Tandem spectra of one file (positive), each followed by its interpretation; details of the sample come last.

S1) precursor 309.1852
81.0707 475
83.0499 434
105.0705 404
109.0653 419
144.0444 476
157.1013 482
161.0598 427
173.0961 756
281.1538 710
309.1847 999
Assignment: Composition C21H25O2+; not identified further. Elutes at 165 s.
Annotated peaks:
- m/z 309.1847 C21H25O2+ (precursor)
- m/z 281.1538 C19H21O2+ loss of C2H4
- m/z 173.0961 C12H13O+
- m/z 161.0598 C10H9O2+
- m/z 157.1013 C12H13+
- m/z 109.0653 C7H9O+
- m/z 105.0705 C8H9+
- m/z 83.0499 C5H7O+
- m/z 81.0707 C6H9+

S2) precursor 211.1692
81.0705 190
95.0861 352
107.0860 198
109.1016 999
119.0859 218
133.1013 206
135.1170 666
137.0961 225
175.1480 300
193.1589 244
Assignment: Composition C13H23O2+; not identified further. Elutes at 114 s.
Annotated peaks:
- m/z 193.1589 C13H21O+ loss of H2O
- m/z 175.1480 C13H19+ loss of 2 H2O
- m/z 137.0961 C9H13O+ loss of C4H10O
- m/z 135.1170 C10H15+ loss of C3H8O2
- m/z 109.1016 C8H13+
- m/z 107.0860 C8H11+
- m/z 95.0861 C7H11+
- m/z 81.0705 C6H9+

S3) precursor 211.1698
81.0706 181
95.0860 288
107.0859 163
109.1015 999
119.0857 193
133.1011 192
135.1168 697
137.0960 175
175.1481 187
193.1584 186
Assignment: Likely formula C13H22O2 ([M+H]+, ion C13H23O2+). Elutes at 141 s.
Annotated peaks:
- m/z 193.1584 C13H21O+ loss of H2O
- m/z 175.1481 C13H19+ loss of 2 H2O
- m/z 137.0960 C9H13O+ loss of C4H10O
- m/z 135.1168 C10H15+ loss of C3H8O2
- m/z 109.1015 C8H13+
- m/z 107.0859 C8H11+
- m/z 95.0860 C7H11+
- m/z 81.0706 C6H9+

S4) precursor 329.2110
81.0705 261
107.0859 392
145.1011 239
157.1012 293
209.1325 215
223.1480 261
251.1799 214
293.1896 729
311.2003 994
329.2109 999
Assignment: Composition C21H29O3+; not identified further. Elutes at 125 s.
Annotated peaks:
- m/z 329.2109 C21H29O3+ (precursor)
- m/z 311.2003 C21H27O2+ loss of H2O
- m/z 251.1799 C19H23+ loss of C2H6O3
- m/z 223.1480 C17H19+
- m/z 209.1325 C16H17+
- m/z 157.1012 C12H13+
- m/z 145.1011 C11H13+
- m/z 107.0859 C8H11+
- m/z 81.0705 C6H9+

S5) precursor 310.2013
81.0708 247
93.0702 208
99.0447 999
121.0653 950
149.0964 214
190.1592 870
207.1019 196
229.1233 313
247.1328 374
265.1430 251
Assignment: Composition C17H28NO4+; not identified further. Elutes at 146 s.
Annotated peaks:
- m/z 247.1328 C15H19O3+ loss of C2H9NO
- m/z 229.1233 C15H17O2+ loss of C2H11NO2
- m/z 207.1019 C12H15O3+
- m/z 190.1592 C13H20N+
- m/z 149.0964 C10H13O+
- m/z 121.0653 C8H9O+
- m/z 99.0447 C5H7O2+
- m/z 93.0702 C7H9+
- m/z 81.0708 C6H9+

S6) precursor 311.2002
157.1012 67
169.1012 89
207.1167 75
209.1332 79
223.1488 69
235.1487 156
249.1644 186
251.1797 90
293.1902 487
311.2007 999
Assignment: Composition C21H27O2+; not identified further. Elutes at 151 s.
Annotated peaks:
- m/z 311.2007 C21H27O2+ (precursor)
- m/z 293.1902 C21H25O+ loss of H2O
- m/z 251.1797 C19H23+ loss of C2H4O2
- m/z 249.1644 C19H21+ loss of C2H6O2
- m/z 235.1487 C18H19+ loss of C3H8O2
- m/z 223.1488 C17H19+ loss of C4H8O2
- m/z 209.1332 C16H17+
- m/z 207.1167 C16H15+
- m/z 169.1012 C13H13+
- m/z 157.1012 C12H13+

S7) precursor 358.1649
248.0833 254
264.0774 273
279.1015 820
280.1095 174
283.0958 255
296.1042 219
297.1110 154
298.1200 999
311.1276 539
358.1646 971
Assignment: Composition C20H24NO5+; not identified further. Class: Aporphines. Elutes at 105 s.
Annotated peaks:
- m/z 358.1646 C20H24NO5+ (precursor)
- m/z 311.1276 C19H19O4+ loss of CH5NO
- m/z 298.1200 C18H18O4+•
- m/z 296.1042 C18H16O4+•
- m/z 280.1095 C18H16O3+•
- m/z 279.1015 C18H15O3+ loss of C2H9NO2
- m/z 248.0833 C17H12O2+•

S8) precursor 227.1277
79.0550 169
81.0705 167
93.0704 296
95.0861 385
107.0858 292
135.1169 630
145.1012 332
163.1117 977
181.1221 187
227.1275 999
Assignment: Likely formula C12H18O4 ([M+H]+, ion C12H19O4+). Elutes at 142 s.
Annotated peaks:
- m/z 227.1275 C12H19O4+ (precursor)
- m/z 181.1221 C11H17O2+ loss of CH2O2
- m/z 163.1117 C11H15O+ loss of CH2O2 + H2O
- m/z 145.1012 C11H13+ loss of CH6O4
- m/z 135.1169 C10H15+ loss of C2H4O4
- m/z 107.0858 C8H11+
- m/z 95.0861 C7H11+
- m/z 93.0704 C7H9+
- m/z 81.0705 C6H9+
- m/z 79.0550 C6H7+

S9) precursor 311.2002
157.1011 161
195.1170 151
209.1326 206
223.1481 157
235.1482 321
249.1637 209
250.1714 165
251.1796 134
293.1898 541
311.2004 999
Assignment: Composition C21H27O2+; not identified further. Possibly an in-source product of S4. Elutes at 126 s.
Annotated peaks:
- m/z 311.2004 C21H27O2+ (precursor)
- m/z 293.1898 C21H25O+ loss of H2O
- m/z 251.1796 C19H23+ loss of C2H4O2
- m/z 250.1714 C19H22+•
- m/z 249.1637 C19H21+ loss of C2H6O2
- m/z 235.1482 C18H19+ loss of C3H8O2
- m/z 223.1481 C17H19+ loss of C4H8O2
- m/z 209.1326 C16H17+
- m/z 195.1170 C15H15+
- m/z 157.1011 C12H13+

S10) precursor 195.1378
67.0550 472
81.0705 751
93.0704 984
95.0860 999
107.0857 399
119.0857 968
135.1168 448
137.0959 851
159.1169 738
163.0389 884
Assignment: Composition C12H19O2+; not identified further. Elutes at 161 s.
Annotated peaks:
- m/z 159.1169 C12H15+ loss of 2 H2O
- m/z 137.0959 C9H13O+ loss of C3H6O
- m/z 135.1168 C10H15+ loss of C2H4O2
- m/z 119.0857 C9H11+ loss of C3H8O2
- m/z 107.0857 C8H11+ loss of C4H8O2
- m/z 95.0860 C7H11+
- m/z 93.0704 C7H9+
- m/z 81.0705 C6H9+
- m/z 67.0550 C5H7+

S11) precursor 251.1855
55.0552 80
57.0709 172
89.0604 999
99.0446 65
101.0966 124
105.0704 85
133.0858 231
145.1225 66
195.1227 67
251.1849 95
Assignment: Tentative: Tetraethyleneglycol monobutyl ether (C12H26O5, [M+H]+), CCCCOCCOCCOCCOCCO, or a close isomer. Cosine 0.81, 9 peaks. Elutes at 128 s.
Annotated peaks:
- m/z 251.1849 C12H27O5+ (precursor)
- m/z 195.1227 C8H19O5+ loss of C4H8
- m/z 145.1225 C8H17O2+
- m/z 101.0966 C6H13O+
- m/z 89.0604 C4H9O2+
- m/z 57.0709 C4H9+
- m/z 55.0552 C4H7+

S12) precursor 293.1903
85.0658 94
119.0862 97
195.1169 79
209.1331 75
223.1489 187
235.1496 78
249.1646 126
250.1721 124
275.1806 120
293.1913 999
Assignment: Composition C21H25O+; not identified further. Possibly an in-source product of S9. Elutes at 126 s.
Annotated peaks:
- m/z 293.1913 C21H25O+ (precursor)
- m/z 275.1806 C21H23+ loss of H2O
- m/z 250.1721 C19H22+•
- m/z 249.1646 C19H21+ loss of C2H4O
- m/z 235.1496 C18H19+ loss of C3H6O
- m/z 223.1489 C17H19+ loss of C4H6O
- m/z 209.1331 C16H17+ loss of C5H8O
- m/z 195.1169 C15H15+ loss of C6H10O
- m/z 119.0862 C9H11+
- m/z 85.0658 C5H9O+

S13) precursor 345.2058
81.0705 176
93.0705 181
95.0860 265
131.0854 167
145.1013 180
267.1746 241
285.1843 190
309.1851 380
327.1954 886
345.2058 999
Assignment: Composition C21H29O4+; not identified further. Elutes at 116 s.
Annotated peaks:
- m/z 345.2058 C21H29O4+ (precursor)
- m/z 327.1954 C21H27O3+ loss of H2O
- m/z 309.1851 C21H25O2+ loss of 2 H2O
- m/z 267.1746 C19H23O+ loss of C2H6O3
- m/z 145.1013 C11H13+
- m/z 131.0854 C10H11+
- m/z 95.0860 C7H11+
- m/z 93.0705 C7H9+
- m/z 81.0705 C6H9+

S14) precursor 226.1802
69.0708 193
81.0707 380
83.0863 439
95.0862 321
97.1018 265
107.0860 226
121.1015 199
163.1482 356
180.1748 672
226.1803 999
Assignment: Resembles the [M+H-H2O]+ spectrum of FA 13:1;O2 (m/z 227.1642); the precursor differs by +HN -O. (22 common, 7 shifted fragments) That gives C13H24NO2+. Probably O replaced by NH (such as acid to amide); the site is not known. The scaffold is a hypothesis. Elutes at 164 s.
Annotated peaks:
- m/z 226.1803 C13H24NO2+ (precursor)
- m/z 180.1748 C12H22N+ loss of CH2O2
- m/z 163.1482 C12H19+ loss of CH5NO2
- m/z 107.0860 C8H11+
- m/z 97.1018 C7H13+
- m/z 95.0862 C7H11+
- m/z 83.0863 C6H11+
- m/z 81.0707 C6H9+
- m/z 69.0708 C5H9+

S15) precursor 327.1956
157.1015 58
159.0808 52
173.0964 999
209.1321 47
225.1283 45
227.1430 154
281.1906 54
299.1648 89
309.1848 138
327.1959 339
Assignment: Composition C21H27O3+; not identified further. Elutes at 157 s.
Annotated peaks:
- m/z 327.1959 C21H27O3+ (precursor)
- m/z 309.1848 C21H25O2+ loss of H2O
- m/z 299.1648 C19H23O3+ loss of C2H4
- m/z 281.1906 C20H25O+ loss of CH2O2
- m/z 227.1430 C16H19O+
- m/z 225.1283 C16H17O+
- m/z 173.0964 C12H13O+
- m/z 159.0808 C11H11O+
- m/z 157.1015 C12H13+

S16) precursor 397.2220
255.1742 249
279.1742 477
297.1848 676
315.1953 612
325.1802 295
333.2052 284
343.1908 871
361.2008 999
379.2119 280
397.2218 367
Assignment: Likely formula C21H32O7 ([M+H]+, ion C21H33O7+). Class: Steroids and steroid derivatives. Elutes at 109 s.
Annotated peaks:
- m/z 397.2218 C21H33O7+ (precursor)
- m/z 379.2119 C21H31O6+ loss of H2O
- m/z 361.2008 C21H29O5+ loss of 2 H2O
- m/z 343.1908 C21H27O4+ loss of 3 H2O
- m/z 325.1802 C21H25O3+ loss of H8O4
- m/z 315.1953 C20H27O3+ loss of CH6O4
- m/z 297.1848 C20H25O2+
- m/z 279.1742 C20H23O+
- m/z 255.1742 C18H23O+

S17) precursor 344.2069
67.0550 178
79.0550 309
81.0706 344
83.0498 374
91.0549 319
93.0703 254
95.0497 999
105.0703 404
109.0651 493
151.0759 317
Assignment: Likely formula C17H26O6 ([M+NH4]+, ion C17H30NO6+). Elutes at 171 s.
Annotated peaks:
- m/z 151.0759 C9H11O2+
- m/z 109.0651 C7H9O+
- m/z 105.0703 C8H9+
- m/z 95.0497 C6H7O+
- m/z 93.0703 C7H9+
- m/z 91.0549 C7H7+
- m/z 83.0498 C5H7O+
- m/z 81.0706 C6H9+
- m/z 79.0550 C6H7+
- m/z 67.0550 C5H7+

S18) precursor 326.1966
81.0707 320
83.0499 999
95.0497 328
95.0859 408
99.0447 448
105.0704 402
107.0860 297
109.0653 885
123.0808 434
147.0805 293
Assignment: Composition C17H28NO5+; not identified further. Elutes at 166 s.
Annotated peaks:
- m/z 147.0805 C10H11O+
- m/z 123.0808 C8H11O+
- m/z 109.0653 C7H9O+
- m/z 107.0860 C8H11+
- m/z 105.0704 C8H9+
- m/z 99.0447 C5H7O2+
- m/z 95.0859 C7H11+
- m/z 95.0497 C6H7O+
- m/z 83.0499 C5H7O+
- m/z 81.0707 C6H9+

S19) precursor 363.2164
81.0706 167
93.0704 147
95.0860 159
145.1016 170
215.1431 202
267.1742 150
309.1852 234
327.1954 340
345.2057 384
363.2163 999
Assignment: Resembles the [M+H]+ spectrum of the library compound (CC12CC(O)C(O)CC1CCC1=C2CC(=O)C2(C)CC(=O)CC12, m/z 319.1904); the precursor differs by +C2H4O. 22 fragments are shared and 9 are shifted. Likely C21H30O5, observed as [M+H]+. The scaffold is a hypothesis. Elutes at 116 s.
Annotated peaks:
- m/z 363.2163 C21H31O5+ (precursor)
- m/z 345.2057 C21H29O4+ loss of H2O
- m/z 327.1954 C21H27O3+ loss of 2 H2O
- m/z 309.1852 C21H25O2+ loss of 3 H2O
- m/z 267.1742 C19H23O+ loss of C2H8O4
- m/z 215.1431 C15H19O+
- m/z 145.1016 C11H13+
- m/z 95.0860 C7H11+
- m/z 93.0704 C7H9+
- m/z 81.0706 C6H9+

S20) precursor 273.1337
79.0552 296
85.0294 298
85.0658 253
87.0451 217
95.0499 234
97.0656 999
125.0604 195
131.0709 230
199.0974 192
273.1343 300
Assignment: Likely formula C13H20O6 ([M+H]+, ion C13H21O6+). Elutes at 126 s.
Annotated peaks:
- m/z 273.1343 C13H21O6+ (precursor)
- m/z 199.0974 C10H15O4+ loss of C3H6O2
- m/z 131.0709 C6H11O3+
- m/z 125.0604 C7H9O2+
- m/z 97.0656 C6H9O+
- m/z 95.0499 C6H7O+
- m/z 87.0451 C4H7O2+
- m/z 85.0658 C5H9O+
- m/z 85.0294 C4H5O2+
- m/z 79.0552 C6H7+

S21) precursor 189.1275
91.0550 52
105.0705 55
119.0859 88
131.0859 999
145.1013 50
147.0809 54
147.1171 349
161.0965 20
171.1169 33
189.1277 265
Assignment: Composition C13H17O+; not identified further. Elutes at 101 s.
Annotated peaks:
- m/z 189.1277 C13H17O+ (precursor)
- m/z 147.1171 C11H15+ loss of C2H2O
- m/z 147.0809 C10H11O+ loss of C3H6
- m/z 145.1013 C11H13+ loss of C2H4O
- m/z 131.0859 C10H11+ loss of C3H6O
- m/z 119.0859 C9H11+ loss of C4H6O
- m/z 105.0705 C8H9+ loss of C5H8O
- m/z 91.0550 C7H7+ loss of C6H10O

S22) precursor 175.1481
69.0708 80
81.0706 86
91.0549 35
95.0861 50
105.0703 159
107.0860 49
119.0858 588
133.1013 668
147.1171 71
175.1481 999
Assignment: Composition C13H19+; not identified further. Elutes at 140 s.
Annotated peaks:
- m/z 175.1481 C13H19+ (precursor)
- m/z 147.1171 C11H15+ loss of C2H4
- m/z 119.0858 C9H11+ loss of C4H8
- m/z 107.0860 C8H11+ loss of C5H8
- m/z 105.0703 C8H9+ loss of C5H10
- m/z 95.0861 C7H11+ loss of C6H8
- m/z 91.0549 C7H7+ loss of C6H12
- m/z 81.0706 C6H9+ loss of C7H10
- m/z 69.0708 C5H9+

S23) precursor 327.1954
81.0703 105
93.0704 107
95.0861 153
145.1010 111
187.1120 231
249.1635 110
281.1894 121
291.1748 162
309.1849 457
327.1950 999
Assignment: Composition C21H27O3+; not identified further. Possibly an in-source product of S19. Elutes at 117 s.
Annotated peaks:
- m/z 327.1950 C21H27O3+ (precursor)
- m/z 309.1849 C21H25O2+ loss of H2O
- m/z 291.1748 C21H23O+ loss of 2 H2O
- m/z 187.1120 C13H15O+
- m/z 145.1010 C11H13+
- m/z 95.0861 C7H11+
- m/z 93.0704 C7H9+
- m/z 81.0703 C6H9+

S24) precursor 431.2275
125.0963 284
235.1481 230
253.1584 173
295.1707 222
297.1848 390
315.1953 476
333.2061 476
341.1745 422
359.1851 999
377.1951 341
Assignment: Ion formula probably C21H35O9+. Elutes at 104 s.
Annotated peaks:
- m/z 359.1851 C21H27O5+ loss of H8O4
- m/z 341.1745 C21H25O4+ loss of H10O5
- m/z 333.2061 C20H29O4+ loss of CH6O5
- m/z 315.1953 C20H27O3+
- m/z 297.1848 C20H25O2+
- m/z 295.1707 C20H23O2+
- m/z 253.1584 C18H21O+
- m/z 235.1481 C18H19+
- m/z 125.0963 C8H13O+

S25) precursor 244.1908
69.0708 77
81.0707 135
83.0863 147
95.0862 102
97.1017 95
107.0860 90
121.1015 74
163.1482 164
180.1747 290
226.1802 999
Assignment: Likely formula C13H25NO3 ([M+H]+, ion C13H26NO3+). Class: Fatty Acyls. Elutes at 164 s.
Ranked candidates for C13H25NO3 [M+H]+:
- 13-amino-13-oxotridecanoic acid, NC(=O)CCCCCCCCCCCC(=O)O (in silico): 21%
- none of these: 79%
Annotated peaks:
- m/z 226.1802 C13H24NO2+ loss of H2O
- m/z 180.1747 C12H22N+ loss of CH2O2 + H2O
- m/z 163.1482 C12H19+ loss of CH7NO3
- m/z 107.0860 C8H11+
- m/z 97.1017 C7H13+
- m/z 95.0862 C7H11+
- m/z 83.0863 C6H11+
- m/z 81.0707 C6H9+
- m/z 69.0708 C5H9+

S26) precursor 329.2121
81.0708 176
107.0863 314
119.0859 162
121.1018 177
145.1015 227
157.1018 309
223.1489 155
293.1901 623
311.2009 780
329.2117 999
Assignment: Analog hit: Iloprost | CC#CCC(C)C(O)C=CC1C(O)CC2CC(=CCCCC(=O)O)CC21 | [M+H-H2O]+ | delta -14.0157 | -CH2. 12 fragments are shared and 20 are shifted. Ion formula C21H29O3+. The formula is firmer than the structure. Elutes at 150 s.
Annotated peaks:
- m/z 329.2117 C21H29O3+ (precursor)
- m/z 311.2009 C21H27O2+ loss of H2O
- m/z 293.1901 C21H25O+ loss of 2 H2O
- m/z 223.1489 C17H19+
- m/z 157.1018 C12H13+
- m/z 145.1015 C11H13+
- m/z 119.0859 C9H11+
- m/z 107.0863 C8H11+
- m/z 81.0708 C6H9+

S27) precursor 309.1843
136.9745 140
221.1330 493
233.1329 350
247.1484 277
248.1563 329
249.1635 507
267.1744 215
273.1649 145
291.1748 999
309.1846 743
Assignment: Composition C21H25O2+; not identified further. Elutes at 106 s.
Annotated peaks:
- m/z 309.1846 C21H25O2+ (precursor)
- m/z 291.1748 C21H23O+ loss of H2O
- m/z 273.1649 C21H21+ loss of 2 H2O
- m/z 267.1744 C19H23O+ loss of C2H2O
- m/z 249.1635 C19H21+ loss of C2H4O2
- m/z 248.1563 C19H20+•
- m/z 247.1484 C19H19+ loss of C2H6O2
- m/z 233.1329 C18H17+ loss of C3H8O2
- m/z 221.1330 C17H17+ loss of C4H8O2

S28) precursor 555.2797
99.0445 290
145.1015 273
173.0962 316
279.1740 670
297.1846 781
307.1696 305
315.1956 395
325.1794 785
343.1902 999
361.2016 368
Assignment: Composition C28H43O11+; not identified further. Elutes at 161 s.
Annotated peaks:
- m/z 361.2016 C21H29O5+
- m/z 343.1902 C21H27O4+
- m/z 315.1956 C20H27O3+
- m/z 297.1846 C20H25O2+
- m/z 173.0962 C12H13O+
- m/z 145.1015 C11H13+
- m/z 99.0445 C5H7O2+

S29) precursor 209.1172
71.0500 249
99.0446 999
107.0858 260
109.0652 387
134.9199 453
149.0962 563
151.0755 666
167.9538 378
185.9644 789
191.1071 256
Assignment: Composition C12H17O3+; not identified further. Elutes at 120 s.
Annotated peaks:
- m/z 191.1071 C12H15O2+ loss of H2O
- m/z 151.0755 C9H11O2+ loss of C3H6O
- m/z 149.0962 C10H13O+ loss of C2H4O2
- m/z 109.0652 C7H9O+
- m/z 107.0858 C8H11+
- m/z 99.0446 C5H7O2+
- m/z 71.0500 C4H7O+

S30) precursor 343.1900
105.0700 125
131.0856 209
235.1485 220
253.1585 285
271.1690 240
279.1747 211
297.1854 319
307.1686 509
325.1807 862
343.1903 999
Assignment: Composition C21H27O4+; not identified further. Possibly formed in the source. Elutes at 123 s.
Annotated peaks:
- m/z 343.1903 C21H27O4+ (precursor)
- m/z 325.1807 C21H25O3+ loss of H2O
- m/z 297.1854 C20H25O2+ loss of CH2O2
- m/z 279.1747 C20H23O+ loss of CH2O2 + H2O
- m/z 271.1690 C18H23O2+ loss of C3H4O2
- m/z 253.1585 C18H21O+ loss of C3H6O3
- m/z 235.1485 C18H19+
- m/z 131.0856 C10H11+
- m/z 105.0700 C8H9+

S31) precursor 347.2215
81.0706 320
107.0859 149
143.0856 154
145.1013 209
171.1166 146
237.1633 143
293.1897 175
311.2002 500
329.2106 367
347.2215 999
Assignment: Composition C21H31O4+; not identified further. Elutes at 125 s.
Annotated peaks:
- m/z 347.2215 C21H31O4+ (precursor)
- m/z 311.2002 C21H27O2+ loss of 2 H2O
- m/z 293.1897 C21H25O+ loss of 3 H2O
- m/z 171.1166 C13H15+
- m/z 145.1013 C11H13+
- m/z 143.0856 C11H11+
- m/z 107.0859 C8H11+
- m/z 81.0706 C6H9+

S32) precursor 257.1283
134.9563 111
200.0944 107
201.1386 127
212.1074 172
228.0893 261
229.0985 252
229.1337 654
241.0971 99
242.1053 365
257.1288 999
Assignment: Composition C15H17N2O2+; not identified further. Elutes at 142 s.
Annotated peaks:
- m/z 257.1288 C15H17N2O2+ (precursor)
- m/z 242.1053 C14H14N2O2+•
- m/z 241.0971 C14H13N2O2+ loss of CH4
- m/z 229.1337 C14H17N2O+ loss of CO
- m/z 229.0985 C13H13N2O2+ loss of C2H4
- m/z 228.0893 C13H12N2O2+•
- m/z 212.1074 C14H14NO+ loss of CH3NO
- m/z 201.1386 C13H17N2+ loss of C2O2
- m/z 200.0944 C12H12N2O+•

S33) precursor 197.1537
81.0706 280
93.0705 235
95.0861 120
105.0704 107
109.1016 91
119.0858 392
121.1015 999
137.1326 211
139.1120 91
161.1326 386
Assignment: Composition C12H21O2+; not identified further. Elutes at 169 s.
Annotated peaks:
- m/z 161.1326 C12H17+ loss of 2 H2O
- m/z 139.1120 C9H15O+ loss of C3H6O
- m/z 137.1326 C10H17+ loss of C2H4O2
- m/z 119.0858 C9H11+ loss of C3H10O2
- m/z 109.1016 C8H13+ loss of C4H8O2
- m/z 105.0704 C8H9+ loss of C4H12O2
- m/z 95.0861 C7H11+
- m/z 93.0705 C7H9+
- m/z 81.0706 C6H9+

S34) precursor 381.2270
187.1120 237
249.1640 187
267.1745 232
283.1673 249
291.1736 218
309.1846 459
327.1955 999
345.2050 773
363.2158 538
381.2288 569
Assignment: Composition C21H33O6+; not identified further. Class: Steroids and steroid derivatives. Elutes at 117 s.
Annotated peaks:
- m/z 381.2288 C21H33O6+ (precursor)
- m/z 327.1955 C21H27O3+ loss of 3 H2O
- m/z 309.1846 C21H25O2+ loss of H8O4
- m/z 267.1745 C19H23O+
- m/z 249.1640 C19H21+
- m/z 187.1120 C13H15O+

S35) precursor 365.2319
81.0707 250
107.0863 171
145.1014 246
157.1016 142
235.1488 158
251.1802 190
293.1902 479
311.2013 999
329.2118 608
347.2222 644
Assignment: Likely formula C21H32O5 ([M+H]+, ion C21H33O5+). Elutes at 126 s.
Ranked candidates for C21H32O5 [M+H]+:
- 3a,11b,21-Trihydroxy-20-oxo-5b-pregnan-18-al, CC12CCC(O)CC1CCC1C2C(O)CC2(C=O)C(C(=O)CO)CCC12: 27%
- Tetrahydrocortisone, CC12CCC(O)CC1CCC1C2C(=O)CC2(C)C1CCC2(O)C(=O)CO: 16%
- Tetrahydroaldosterone, CC12CCC(O)CC1CCC1C2C2CC3(C(O)O2)C(C(=O)CO)CCC13: 5%
- none of these: 52%
Annotated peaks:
- m/z 347.2222 C21H31O4+ loss of H2O
- m/z 329.2118 C21H29O3+ loss of 2 H2O
- m/z 311.2013 C21H27O2+ loss of 3 H2O
- m/z 293.1902 C21H25O+ loss of H8O4
- m/z 251.1802 C19H23+
- m/z 235.1488 C18H19+
- m/z 157.1016 C12H13+
- m/z 145.1014 C11H13+
- m/z 107.0863 C8H11+
- m/z 81.0707 C6H9+

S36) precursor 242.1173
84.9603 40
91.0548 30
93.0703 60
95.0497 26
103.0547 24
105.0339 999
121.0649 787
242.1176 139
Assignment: Composition C15H16NO2+; not identified further. Elutes at 132 s.
Annotated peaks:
- m/z 242.1176 C15H16NO2+ (precursor)
- m/z 121.0649 C8H9O+
- m/z 105.0339 C7H5O+
- m/z 93.0703 C7H9+

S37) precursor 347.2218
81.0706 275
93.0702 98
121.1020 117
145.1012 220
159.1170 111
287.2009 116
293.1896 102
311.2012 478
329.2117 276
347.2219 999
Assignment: Composition C21H31O4+; not identified further. Elutes at 152 s.
Ranked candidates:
- CC12CCC(O)CC1=CCC1C2CCC2(C)C3C4COC12OC3CO4 as [M+H]+: 20%
- 3a,11b,21-Trihydroxy-20-oxo-5b-pregnan-18-al, CC12CCC(O)CC1CCC1C2C(O)CC2(C=O)C(C(=O)CO)CCC12 as [M+H-H2O]+: 8%
- CC1OC(=O)C23CCC4C(CC=C5CC(O)CCC54C)C2(O)CCC13 as [M+H]+: 6%
- CC(=O)C1CCC2C3=CC(=O)C4CC(O)C(O)CC4(C)C3CCC12C as [M+H]+: 4%
- none of these: 62%
Annotated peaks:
- m/z 347.2219 C21H31O4+ (precursor)
- m/z 329.2117 C21H29O3+ loss of H2O
- m/z 311.2012 C21H27O2+ loss of 2 H2O
- m/z 287.2009 C19H27O2+ loss of C2H4O2
- m/z 159.1170 C12H15+
- m/z 145.1012 C11H13+
- m/z 93.0702 C7H9+
- m/z 81.0706 C6H9+

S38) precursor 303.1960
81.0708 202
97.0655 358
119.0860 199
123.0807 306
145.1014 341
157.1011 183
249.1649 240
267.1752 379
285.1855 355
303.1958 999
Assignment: Likely formula C19H26O3 ([M+H]+, ion C19H27O3+). Class: Steroids and steroid derivatives. Elutes at 126 s.
Ranked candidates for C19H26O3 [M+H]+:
- CC12CC(=O)C3C(CC=C4CC(O)CCC43C)C1CCC2=O: 12%
- CC12CCC3C(=CC=C4CC(O)CC(O)C43C)C1CCC2=O: 6%
- none of these: 82%
Annotated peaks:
- m/z 303.1958 C19H27O3+ (precursor)
- m/z 285.1855 C19H25O2+ loss of H2O
- m/z 267.1752 C19H23O+ loss of 2 H2O
- m/z 249.1649 C19H21+ loss of 3 H2O
- m/z 157.1011 C12H13+
- m/z 145.1014 C11H13+
- m/z 123.0807 C8H11O+
- m/z 119.0860 C9H11+
- m/z 97.0655 C6H9O+
- m/z 81.0708 C6H9+

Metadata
Species: Marsdenia verrucosa
Instrument: Q Exactive
Study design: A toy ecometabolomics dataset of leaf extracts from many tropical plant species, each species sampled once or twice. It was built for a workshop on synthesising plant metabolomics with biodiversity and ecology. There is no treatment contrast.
Sample metadata: method: Q Exactive, reverse phase C18, ESI positive; material: leaves; extract: ethyl acetate (100%)
Title: sdiv ecometabolomics toydataset
